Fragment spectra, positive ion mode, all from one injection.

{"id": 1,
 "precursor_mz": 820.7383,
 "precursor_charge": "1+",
 "peakList": [[283.8776,3],[284.0698,8],[472.4200,3],[547.4727,10,"C35H63O4+"],[548.4753,23],[549.4874,48,"C35H65O4+"],[550.4905,100],[645.7974,4],[730.9214,3],[806.7873,4]]}
Interpretation: Level 3: TG 48:2 | C51H94O6 | [M+NH4]+. RT 35.1 min.

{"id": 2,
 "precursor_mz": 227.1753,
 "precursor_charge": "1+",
 "peakList": [[96.0809,30,"C6H10N+ (C6H13NO2 lost)"],[100.1122,100,"C6H14N+ (C6H9NO2 lost)"],[110.0601,9,"C6H8NO+ (C6H15NO lost)"],[117.1387,8,"C6H17N2+ (C6H6O2 lost)"],[127.0866,35,"C6H11N2O+ (C6H12O lost)"],[139.0867,30,"C7H11N2O+ (C5H12O lost)"],[192.1386,4],[205.0089,9],[209.1648,21,"C12H21N2O+ (H2O lost)"],[227.1753,97,"precursor"]]}
Interpretation: The ion is C12H23N2O2+. Estimated probability 0.96. RT 2.3 min.

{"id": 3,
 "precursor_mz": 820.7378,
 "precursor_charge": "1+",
 "peakList": [[279.1587,4],[284.0699,10],[472.4066,5],[547.4717,12,"C35H63O4+"],[548.4758,20],[549.4882,47,"C35H65O4+"],[550.4915,100],[645.8108,7],[659.4706,4],[806.7631,5]]}
Interpretation: triacylglycerol; TG 48:2; C51H94O6; [M+NH4]+. RT 33.4 min.

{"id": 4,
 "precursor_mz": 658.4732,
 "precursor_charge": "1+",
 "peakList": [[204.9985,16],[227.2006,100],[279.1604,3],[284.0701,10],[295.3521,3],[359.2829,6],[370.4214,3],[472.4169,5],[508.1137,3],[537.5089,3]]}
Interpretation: No confident match or formula. RT 22.7 min.

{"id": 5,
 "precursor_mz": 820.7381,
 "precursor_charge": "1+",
 "peakList": [[284.0700,20],[418.4341,9],[472.3740,7],[523.0689,6],[547.4717,19,"C35H63O4+"],[549.4879,100,"C35H65O4+"],[614.5324,6],[645.6979,9],[781.6993,7],[806.7056,11]]}
Interpretation: Level 3: TG 48:2 | C51H94O6 | [M+NH4]+. RT 29.9 min.

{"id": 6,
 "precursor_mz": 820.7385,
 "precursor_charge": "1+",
 "peakList": [[284.0694,15],[291.0124,5],[423.3285,6],[537.5214,6],[547.4706,8,"C35H63O4+"],[548.4761,21],[549.4880,49,"C35H65O4+"],[550.4904,100],[645.7130,10],[730.9748,5]]}
Interpretation: [M+NH4]+ of TG 48:2, C51H94O6 (rule-based lipid annotation). RT 31.8 min.

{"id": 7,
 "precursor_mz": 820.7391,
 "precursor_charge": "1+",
 "peakList": [[279.1597,11,"C16H23O4+"],[284.0694,7],[391.8481,3],[547.4734,6,"C35H63O4+"],[548.4758,24],[549.4877,46,"C35H65O4+"],[550.4911,100],[645.8330,4],[730.4954,3],[806.8016,3]]}
Interpretation: [M+NH4]+ of TG 48:2, C51H94O6 (rule-based lipid annotation). Only the total of carbons and double bonds is known. RT 35.7 min.

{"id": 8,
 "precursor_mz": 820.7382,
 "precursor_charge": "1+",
 "peakList": [[284.0693,9],[335.0206,4],[457.1150,3],[547.4700,14],[548.4745,17],[549.4868,53,"C35H65O4+"],[550.4902,100],[659.4604,3],[726.8543,3],[742.1031,3]]}
Interpretation: triacylglycerol; TG 48:2; C51H94O6; [M+NH4]+. Only the total of carbons and double bonds is known. RT 34.0 min.

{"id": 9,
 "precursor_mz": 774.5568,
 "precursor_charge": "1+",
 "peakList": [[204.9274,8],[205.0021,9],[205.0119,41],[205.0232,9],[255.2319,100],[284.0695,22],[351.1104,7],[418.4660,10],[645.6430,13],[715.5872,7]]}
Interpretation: No confident match or formula. RT 28.0 min.

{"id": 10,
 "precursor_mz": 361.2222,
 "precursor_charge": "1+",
 "peakList": [[129.0184,27,"C5H5O4+"],[185.0811,100,"C9H13O4+ (C9H20O3 lost)"],[204.9178,9],[204.9868,8],[205.0027,33],[205.0228,7],[259.1542,49,"C13H23O5+ (C5H10O2 lost)"],[284.0698,17],[302.3455,9],[309.2984,7]]}
Interpretation: [M+H]+ of C18H32O7: Tributyl citrate, CCCCOC(=O)CC(O)(CC(=O)OCCCC)C(=O)OCCCC, or an isomer much like it. Estimated probability 0.99. RT 22.7 min.
Chance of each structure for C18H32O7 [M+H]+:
44% Tributyl citrate, CCCCOC(=O)CC(O)(CC(=O)OCCCC)C(=O)OCCCC
4% tris(2-methylpropyl) 2-hydroxypropane-1,2,3-tricarboxylate, CC(C)COC(=O)CC(O)(CC(=O)OCC(C)C)C(=O)OCC(C)C
52% not listed

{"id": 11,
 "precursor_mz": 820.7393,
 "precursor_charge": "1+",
 "peakList": [[261.1503,5],[279.1595,16,"C16H23O4+"],[284.0696,7],[390.7251,5],[391.8454,6],[392.0287,5],[547.4742,14],[548.4765,29],[549.4881,51,"C35H65O4+"],[550.4916,100]]}
Interpretation: Level 3: TG 48:2 | C51H94O6 | [M+NH4]+. Sum composition; the individual chains are not resolved. RT 37.0 min.

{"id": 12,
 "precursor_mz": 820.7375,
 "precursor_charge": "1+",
 "peakList": [[252.2422,8],[284.0698,24],[472.4153,9],[547.4714,20,"C35H63O4+"],[549.4875,100,"C35H65O4+"],[645.7408,11],[677.1246,11],[715.6285,8],[732.1948,12],[806.6904,11]]}
Interpretation: Lipid: TG 48:2 (C51H94O6, [M+NH4]+). RT 28.8 min.

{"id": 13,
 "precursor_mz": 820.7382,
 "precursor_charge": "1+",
 "peakList": [[284.0692,23],[451.7212,7],[547.4716,10,"C35H63O4+"],[548.4734,20],[549.4874,46,"C35H65O4+"],[550.4906,100],[645.7060,8],[730.5546,7],[791.1446,8],[806.7172,11]]}
Interpretation: [M+NH4]+ of TG 48:2, C51H94O6 (rule-based lipid annotation). RT 31.3 min.

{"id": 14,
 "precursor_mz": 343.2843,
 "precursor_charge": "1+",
 "peakList": [[83.0492,4],[101.0598,10,"C5H9O2+"],[111.0441,35,"C6H7O2+"],[129.0546,100,"C6H9O3+"],[205.0447,2],[227.1639,74,"C13H23O3+ (C7H16O lost)"],[245.1746,4,"C13H25O4+ (C7H14 lost)"]]}
Interpretation: C20H39O4+; most likely C20H38O4 as [M+H]+. No structure assigned. Estimated probability 0.99. RT 34.9 min.
Chance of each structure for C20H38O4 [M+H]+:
43% diheptyl hexanedioate, CCCCCCCOC(=O)CCCCC(=O)OCCCCCCC
4% bis(2-ethylpentyl) hexanedioate, CCCC(CC)COC(=O)CCCCC(=O)OCC(CC)CCC
53% not listed

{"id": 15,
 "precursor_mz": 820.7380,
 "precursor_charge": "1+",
 "peakList": [[249.8787,6],[284.0690,13],[287.0535,4],[360.1745,4],[509.5774,4],[547.4714,23,"C35H63O4+"],[549.4875,100,"C35H65O4+"],[645.6991,6],[686.1221,5],[691.5005,5]]}
Interpretation: [M+NH4]+ of TG 48:2, C51H94O6 (rule-based lipid annotation). RT 31.0 min.

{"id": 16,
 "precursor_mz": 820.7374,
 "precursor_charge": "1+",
 "peakList": [[284.0697,14],[314.6784,6],[418.4314,6],[472.3712,8],[547.4721,23,"C35H63O4+"],[549.4875,100,"C35H65O4+"],[628.4133,6],[645.7349,10],[715.5457,7],[806.7111,8]]}
Interpretation: [M+NH4]+ of TG 48:2, C51H94O6 (rule-based lipid annotation). Only the total of carbons and double bonds is known. RT 30.5 min.

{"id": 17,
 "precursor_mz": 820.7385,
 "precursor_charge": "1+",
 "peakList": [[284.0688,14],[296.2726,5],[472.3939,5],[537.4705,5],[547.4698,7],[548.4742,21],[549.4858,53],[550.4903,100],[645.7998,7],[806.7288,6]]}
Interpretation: triacylglycerol; TG 48:2; C51H94O6; [M+NH4]+. RT 32.3 min.

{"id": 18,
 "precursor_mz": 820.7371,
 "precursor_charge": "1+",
 "peakList": [[284.0699,14],[334.8230,5],[335.0229,5],[418.4872,6],[547.4721,17,"C35H63O4+"],[549.4880,100,"C35H65O4+"],[645.7156,8],[703.6611,5,"C46H87O4+ (C5H11NO2 lost)"],[731.6545,7,"C47H87O5+ (C4H11NO lost)"],[806.7115,7]]}
Interpretation: Level 3: TG 48:2 | C51H94O6 | [M+NH4]+. Sum composition; the individual chains are not resolved. RT 30.5 min.

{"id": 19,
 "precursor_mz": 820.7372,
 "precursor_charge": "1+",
 "peakList": [[284.0692,22],[318.2216,6,"C23H28N+"],[418.4260,7],[472.3611,9],[505.1024,7],[547.4712,19,"C35H63O4+"],[549.4872,100,"C35H65O4+"],[616.9684,9],[642.3152,6],[645.7353,11]]}
Interpretation: [M+NH4]+ of TG 48:2, C51H94O6 (rule-based lipid annotation). RT 28.7 min.

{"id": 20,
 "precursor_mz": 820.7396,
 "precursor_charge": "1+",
 "peakList": [[249.8948,3],[279.1596,13,"C16H23O4+"],[284.0700,8],[390.7219,3],[472.4559,4],[547.4730,13,"C35H63O4+"],[548.4756,23],[549.4879,58,"C35H65O4+"],[550.4912,100],[806.8088,5]]}
Interpretation: Level 3: TG 48:2 | C51H94O6 | [M+NH4]+. RT 35.7 min.

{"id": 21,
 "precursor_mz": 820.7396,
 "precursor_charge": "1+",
 "peakList": [[279.1600,10,"C16H23O4+"],[284.0699,5],[390.3817,2],[390.7252,3],[391.8444,5],[392.0306,6],[392.1848,2],[547.4725,22,"C35H63O4+"],[549.4882,100,"C35H65O4+"],[806.8035,3]]}
Interpretation: Level 3: TG 48:2 | C51H94O6 | [M+NH4]+. RT 36.1 min.

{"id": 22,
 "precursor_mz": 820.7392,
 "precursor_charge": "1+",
 "peakList": [[279.1595,14,"C16H23O4+"],[284.0698,7],[390.7209,4],[391.8478,6],[392.0303,6],[547.4722,8,"C35H63O4+"],[548.4752,22],[549.4880,48,"C35H65O4+"],[550.4915,100],[806.8086,4]]}
Interpretation: Lipid: TG 48:2 (C51H94O6, [M+NH4]+). RT 36.9 min.

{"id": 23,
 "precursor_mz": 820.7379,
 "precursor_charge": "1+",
 "peakList": [[283.8752,3],[284.0692,9],[448.5064,3],[547.4719,13,"C35H63O4+"],[548.4744,25],[549.4869,48,"C35H65O4+"],[550.4904,100],[607.0759,3],[645.8450,4],[806.7719,4]]}
Interpretation: triacylglycerol; TG 48:2; C51H94O6; [M+NH4]+. RT 34.0 min.

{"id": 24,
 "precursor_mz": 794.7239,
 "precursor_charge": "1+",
 "peakList": [[205.0397,24],[279.1596,55,"C16H23O4+"],[284.0697,14],[390.7255,10],[391.8474,13],[392.0302,16],[392.1023,9],[521.4580,49,"C33H61O4+"],[523.4727,100,"C33H63O4+"],[549.4886,61,"C35H65O4+"]]}
Interpretation: Lipid: TG 46:1 (C49H92O6, [M+NH4]+). Sum composition; the individual chains are not resolved. RT 37.0 min.

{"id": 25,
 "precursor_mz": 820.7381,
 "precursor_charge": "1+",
 "peakList": [[258.3057,5],[284.0697,13],[330.8969,4],[439.3393,4],[535.3210,4],[547.4713,22,"C35H63O4+"],[549.4875,100,"C35H65O4+"],[582.0026,4],[645.7233,8],[790.8392,5]]}
Interpretation: Lipid: TG 48:2 (C51H94O6, [M+NH4]+). RT 31.1 min.

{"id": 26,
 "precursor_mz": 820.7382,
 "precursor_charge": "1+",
 "peakList": [[284.0691,18],[418.4745,5],[472.4159,8],[547.4753,8],[548.4744,24],[549.4874,43,"C35H65O4+"],[550.4910,100],[633.3105,6],[645.7301,10],[789.3217,5]]}
Interpretation: [M+NH4]+ of TG 48:2, C51H94O6 (rule-based lipid annotation). RT 31.8 min.

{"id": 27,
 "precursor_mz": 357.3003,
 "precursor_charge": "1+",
 "peakList": [[101.0601,6,"C5H9O2+"],[111.0443,32,"C6H7O2+"],[129.0549,100,"C6H9O3+"],[205.0390,35],[205.0487,6],[227.1644,35,"C13H23O3+ (C8H18O lost)"],[241.1804,44,"C14H25O3+ (C7H16O lost)"],[245.1754,8,"C13H25O4+ (C8H16 lost)"],[259.1907,9,"C14H27O4+ (C7H14 lost)"],[284.0694,18]]}
Interpretation: C21H41O4+; most likely C21H40O4 as [M+H]+. No structure assigned. Estimated probability 0.95. RT 36.5 min.
Chance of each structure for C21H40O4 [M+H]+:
29% 1-O-heptyl 6-O-octyl hexanedioate, CCCCCCCCOC(=O)CCCCC(=O)OCCCCCCC
71% not listed

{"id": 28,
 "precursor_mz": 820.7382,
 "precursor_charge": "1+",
 "peakList": [[284.0697,10],[355.0107,3],[418.4835,3],[547.4724,9,"C35H63O4+"],[548.4745,19],[549.4872,47,"C35H65O4+"],[550.4902,100],[645.8141,4],[659.4653,4],[806.7621,4]]}
Interpretation: Level 3: TG 48:2 | C51H94O6 | [M+NH4]+. RT 33.5 min.

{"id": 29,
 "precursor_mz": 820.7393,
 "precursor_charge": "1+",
 "peakList": [[279.1590,9,"C16H23O4+"],[284.0706,9],[302.3557,3],[391.8473,6],[418.4882,4],[547.4721,10,"C35H63O4+"],[548.4759,25],[549.4877,54,"C35H65O4+"],[550.4913,100],[715.6304,3]]}
Interpretation: Level 3: TG 48:2 | C51H94O6 | [M+NH4]+. RT 36.4 min.

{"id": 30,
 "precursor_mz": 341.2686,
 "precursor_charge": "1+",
 "peakList": [[101.0597,9,"C5H9O2+"],[111.0441,33,"C6H7O2+"],[129.0546,100,"C6H9O3+"],[205.0238,10],[225.1483,22,"C13H21O3+ (C7H16O lost)"],[227.1638,59,"C13H23O3+ (C7H14O lost)"],[241.1796,7,"C14H25O3+ (C6H12O lost)"],[245.1743,13,"C13H25O4+ (C7H12 lost)"],[259.1904,3],[284.0694,5]]}
Interpretation: C20H37O4+; most likely C20H36O4 as [M+H]+. No structure assigned. Estimated probability 0.96. RT 33.7 min.

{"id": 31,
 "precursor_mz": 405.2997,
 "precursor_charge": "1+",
 "peakList": [[113.1327,9,"C8H17+"],[127.1482,11,"C9H19+"],[149.0236,100],[167.0341,26,"C8H7O4+"],[205.0373,23],[205.1229,5,"C13H17O2+"],[279.1593,68,"C16H23O4+ (C9H18 lost)"],[284.0701,12],[293.1748,54,"C17H25O4+ (C8H16 lost)"],[355.0925,15]]}
Interpretation: C25H41O4+; most likely C25H40O4 as [M+H]+. No structure assigned. Class: Benzene and substituted derivatives. Estimated probability 0.95. RT 37.5 min.

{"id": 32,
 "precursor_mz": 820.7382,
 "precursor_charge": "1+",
 "peakList": [[284.0696,11],[522.5035,4],[537.5101,4],[547.4697,9],[548.4743,22],[549.4873,46,"C35H65O4+"],[550.4906,100],[617.0482,4],[645.7510,5],[806.7468,5]]}
Interpretation: Level 3: TG 48:2 | C51H94O6 | [M+NH4]+. RT 32.9 min.

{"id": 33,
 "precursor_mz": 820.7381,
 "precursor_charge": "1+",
 "peakList": [[284.0700,8],[296.9217,2],[302.3475,3],[373.2608,3],[547.4721,9,"C35H63O4+"],[548.4749,18],[549.4871,55,"C35H65O4+"],[550.4904,100],[645.8293,6],[806.7821,4]]}
Interpretation: [M+NH4]+ of TG 48:2, C51H94O6 (rule-based lipid annotation). RT 35.1 min.

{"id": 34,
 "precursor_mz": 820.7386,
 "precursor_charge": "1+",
 "peakList": [[268.8449,6],[284.0696,19],[418.4375,8],[454.8684,6],[527.2442,7],[547.4715,20,"C35H63O4+"],[549.4876,100,"C35H65O4+"],[645.7026,10],[780.3284,6],[806.7088,10]]}
Interpretation: Lipid: TG 48:2 (C51H94O6, [M+NH4]+). Sum composition; the individual chains are not resolved. RT 29.9 min.

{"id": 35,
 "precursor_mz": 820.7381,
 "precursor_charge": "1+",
 "peakList": [[284.0698,12],[472.4177,4],[547.4720,12,"C35H63O4+"],[548.4763,18],[549.4876,48,"C35H65O4+"],[550.4911,100],[617.0381,4],[645.7383,6],[730.8519,4],[806.7361,5]]}
Interpretation: Level 3: TG 48:2 | C51H94O6 | [M+NH4]+. Only the total of carbons and double bonds is known. RT 32.9 min.

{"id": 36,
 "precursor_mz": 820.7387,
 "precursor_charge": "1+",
 "peakList": [[279.1593,14,"C16H23O4+"],[284.0699,8],[390.7248,6],[391.8453,5],[392.0276,6],[547.4716,9,"C35H63O4+"],[548.4753,25],[549.4886,49,"C35H65O4+"],[550.4916,100],[645.8228,4]]}
Interpretation: Lipid: TG 48:2 (C51H94O6, [M+NH4]+). RT 36.4 min.

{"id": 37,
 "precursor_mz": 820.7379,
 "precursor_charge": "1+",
 "peakList": [[284.0699,8],[418.4677,3],[472.4101,3],[547.4711,13,"C35H63O4+"],[548.4752,21],[549.4872,52,"C35H65O4+"],[550.4905,100],[645.8269,4],[731.0422,3],[806.7709,4]]}
Interpretation: Level 3: TG 48:2 | C51H94O6 | [M+NH4]+. Sum composition; the individual chains are not resolved. RT 34.6 min.

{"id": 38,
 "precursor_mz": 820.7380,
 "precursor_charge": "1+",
 "peakList": [[284.0701,10],[418.5070,4],[511.8967,3],[547.4720,11,"C35H63O4+"],[548.4752,25],[549.4871,53,"C35H65O4+"],[550.4907,100],[617.0859,4],[645.8187,5],[806.7789,5]]}
Interpretation: Level 3: TG 48:2 | C51H94O6 | [M+NH4]+. RT 34.6 min.

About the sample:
Organism: Chlorella sorokiniana
Instrument: LTQ Orbitrap
Extract: ethyl acetate
Material: culture
Study: Thesis - Chapter 3: Extraction Solvent
Repository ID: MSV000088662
